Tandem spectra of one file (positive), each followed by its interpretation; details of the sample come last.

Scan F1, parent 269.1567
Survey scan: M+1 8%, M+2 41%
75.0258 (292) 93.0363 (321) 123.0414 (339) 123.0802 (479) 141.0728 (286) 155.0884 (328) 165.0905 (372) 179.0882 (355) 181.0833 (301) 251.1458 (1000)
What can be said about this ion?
Level 4: C15H25O2S+. Observed at 11.1 min. CE 20.
Peak assignments: 75.0258 C3H7S+ | 93.0363 C3H9OS+ | 123.0802 C8H11O+ | 141.0728 C8H13S+ | 155.0884 C9H15S+ | 165.0905 C10H13O2+ | 179.0882 C11H15S+ loss of C4H10O2 | 251.1458 C15H23OS+ loss of H2O

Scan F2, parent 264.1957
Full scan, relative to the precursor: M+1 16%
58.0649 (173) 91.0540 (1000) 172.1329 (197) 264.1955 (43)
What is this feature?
Likely formula C16H26NO2 ([M]+, ion C16H26NO2+). Likely class: Benzene and substituted derivatives. Observed at 10.2 min. CE 35.
Candidates for C16H26NO2 [M]+, with the chance of each: C[N+](C)(CCCCCCC(=O)O)Cc1ccccc1 (in silico), p=0.18 | other, p=0.82
Peak assignments: 58.0649 C3H8N+ | 91.0540 C7H7+ | 172.1329 C9H18NO2+ loss of C7H8 | 264.1955 precursor

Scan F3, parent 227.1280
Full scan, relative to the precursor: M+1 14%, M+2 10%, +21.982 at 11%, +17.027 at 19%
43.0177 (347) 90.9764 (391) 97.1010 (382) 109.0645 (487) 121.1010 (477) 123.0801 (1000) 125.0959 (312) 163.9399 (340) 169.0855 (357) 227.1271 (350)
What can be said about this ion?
Likely formula C12H18O4 ([M+H]+, ion C12H19O4+). Observed at 11.0 min. CE 20.
Peak assignments: 43.0177 C2H3O+ | 97.1010 C7H13+ | 109.0645 C7H9O+ | 121.1010 C9H13+ | 123.0801 C8H11O+ | 125.0959 C8H13O+ | 169.0855 C9H13O3+ loss of C3H6O | 227.1271 precursor

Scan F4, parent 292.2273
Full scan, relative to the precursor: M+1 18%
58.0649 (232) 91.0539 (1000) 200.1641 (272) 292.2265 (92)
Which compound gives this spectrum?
Likely formula C18H30NO2 ([M]+, ion C18H30NO2+). Likely class: Benzene and substituted derivatives. Observed at 10.9 min. CE 35.
Candidates for C18H30NO2 [M]+, with the chance of each: C[N+](C)(CCCCCCCCC(=O)O)Cc1ccccc1 (in silico), p=0.13 | other, p=0.87
Peak assignments: 58.0649 C3H8N+ | 91.0539 C7H7+ | 200.1641 C11H22NO2+ loss of C7H8 | 292.2265 precursor

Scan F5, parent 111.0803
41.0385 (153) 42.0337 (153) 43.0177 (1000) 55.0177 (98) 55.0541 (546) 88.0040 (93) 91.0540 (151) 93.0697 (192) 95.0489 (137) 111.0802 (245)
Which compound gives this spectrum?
Likely formula C7H10O ([M+H]+, ion C7H11O+). Observed at 10.8 min. CE 35.
Peak assignments: 41.0385 C3H5+ loss of C4H6O | 43.0177 C2H3O+ loss of C5H8 | 55.0177 C3H3O+ loss of C4H8 | 55.0541 C4H7+ loss of C3H4O | 93.0697 C7H9+ loss of H2O | 95.0489 C6H7O+ loss of CH4 | 111.0802 precursor

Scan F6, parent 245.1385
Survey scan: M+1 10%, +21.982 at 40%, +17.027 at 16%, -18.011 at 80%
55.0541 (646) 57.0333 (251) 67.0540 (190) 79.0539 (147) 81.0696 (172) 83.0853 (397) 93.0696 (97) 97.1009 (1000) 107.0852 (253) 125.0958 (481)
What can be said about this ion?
Likely formula C12H20O5 ([M+H]+, ion C12H21O5+). Observed at 10.9 min. CE 35.
Peak assignments: 55.0541 C4H7+ | 57.0333 C3H5O+ | 67.0540 C5H7+ | 79.0539 C6H7+ | 81.0696 C6H9+ | 83.0853 C6H11+ | 93.0696 C7H9+ | 97.1009 C7H13+ | 107.0852 C8H11+ | 125.0958 C8H13O+

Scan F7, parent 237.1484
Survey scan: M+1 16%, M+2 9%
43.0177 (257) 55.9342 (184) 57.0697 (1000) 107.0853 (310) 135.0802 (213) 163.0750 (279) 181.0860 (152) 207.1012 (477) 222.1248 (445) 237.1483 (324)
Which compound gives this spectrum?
Composition C14H21O3+; not identified further. Observed at 10.8 min. CE 45.
Peak assignments: 43.0177 C2H3O+ | 57.0697 C4H9+ | 107.0853 C8H11+ | 135.0802 C9H11O+ | 163.0750 C10H11O2+ loss of C4H10O | 181.0860 C10H13O3+ loss of C4H8 | 207.1012 C12H15O3+ loss of C2H6 | 222.1248 C13H18O3+• | 237.1483 precursor

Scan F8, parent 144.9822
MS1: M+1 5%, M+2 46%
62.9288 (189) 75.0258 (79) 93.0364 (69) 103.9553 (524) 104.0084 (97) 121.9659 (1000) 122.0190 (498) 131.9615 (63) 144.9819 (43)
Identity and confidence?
No confident match or formula. Observed at 10.2 min. CE 20.

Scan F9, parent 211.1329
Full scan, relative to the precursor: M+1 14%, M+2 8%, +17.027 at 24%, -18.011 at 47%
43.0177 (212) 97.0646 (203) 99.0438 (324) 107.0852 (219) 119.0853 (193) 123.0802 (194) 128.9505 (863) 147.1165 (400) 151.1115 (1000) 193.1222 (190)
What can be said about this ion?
Composition C12H19O3+; not identified further. Observed at 11.0 min. CE 20.
Peak assignments: 43.0177 C2H3O+ | 97.0646 C6H9O+ | 99.0438 C5H7O2+ | 107.0852 C8H11+ | 119.0853 C9H11+ loss of C3H8O3 | 123.0802 C8H11O+ loss of C4H8O2 | 147.1165 C11H15+ loss of CH2O2 + H2O | 151.1115 C10H15O+ loss of C2H4O2 | 193.1222 C12H17O2+ loss of H2O

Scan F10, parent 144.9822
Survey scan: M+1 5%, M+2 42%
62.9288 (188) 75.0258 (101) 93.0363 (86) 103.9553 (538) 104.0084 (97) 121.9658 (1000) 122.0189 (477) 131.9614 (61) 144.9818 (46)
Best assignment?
Unknown. Observed at 10.4 min. CE 20.

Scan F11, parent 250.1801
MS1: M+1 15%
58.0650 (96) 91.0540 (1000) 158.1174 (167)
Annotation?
Likely formula C15H24NO2 ([M]+, ion C15H24NO2+). Likely class: Benzene and substituted derivatives. Observed at 9.9 min. CE 35.
Candidates for C15H24NO2 [M]+, with the chance of each: C[N+](C)(CCCCCC(=O)O)Cc1ccccc1 (in silico), p=0.23 | other, p=0.77
Peak assignments: 58.0650 C3H8N+ | 91.0540 C7H7+ | 158.1174 C8H16NO2+ loss of C7H8

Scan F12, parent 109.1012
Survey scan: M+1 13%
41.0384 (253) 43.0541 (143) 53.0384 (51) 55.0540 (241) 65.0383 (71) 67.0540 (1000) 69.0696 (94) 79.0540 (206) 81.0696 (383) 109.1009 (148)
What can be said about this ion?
Composition C8H13+; not identified further. Observed at 11.1 min. CE 35.
Peak assignments: 41.0384 C3H5+ loss of C5H8 | 43.0541 C3H7+ loss of C5H6 | 53.0384 C4H5+ loss of C4H8 | 55.0540 C4H7+ loss of C4H6 | 65.0383 C5H5+ loss of C3H8 | 67.0540 C5H7+ loss of C3H6 | 69.0696 C5H9+ loss of C3H4 | 79.0540 C6H7+ loss of C2H6 | 81.0696 C6H9+ loss of C2H4 | 109.1009 precursor

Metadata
Organism or sample type: Homo sapiens
Acquired on: Thermo Orbitrap Fusion Lumos Tribrid
Study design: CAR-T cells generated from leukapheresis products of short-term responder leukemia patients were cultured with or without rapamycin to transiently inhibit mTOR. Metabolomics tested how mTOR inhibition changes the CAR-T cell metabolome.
This injection: treatment: untreated control; health: leukemia, short-term responder to CD19 CAR T therapy; method: reversed-phase positive mode; material: CAR-T cells; outcome: Short term responders
Project: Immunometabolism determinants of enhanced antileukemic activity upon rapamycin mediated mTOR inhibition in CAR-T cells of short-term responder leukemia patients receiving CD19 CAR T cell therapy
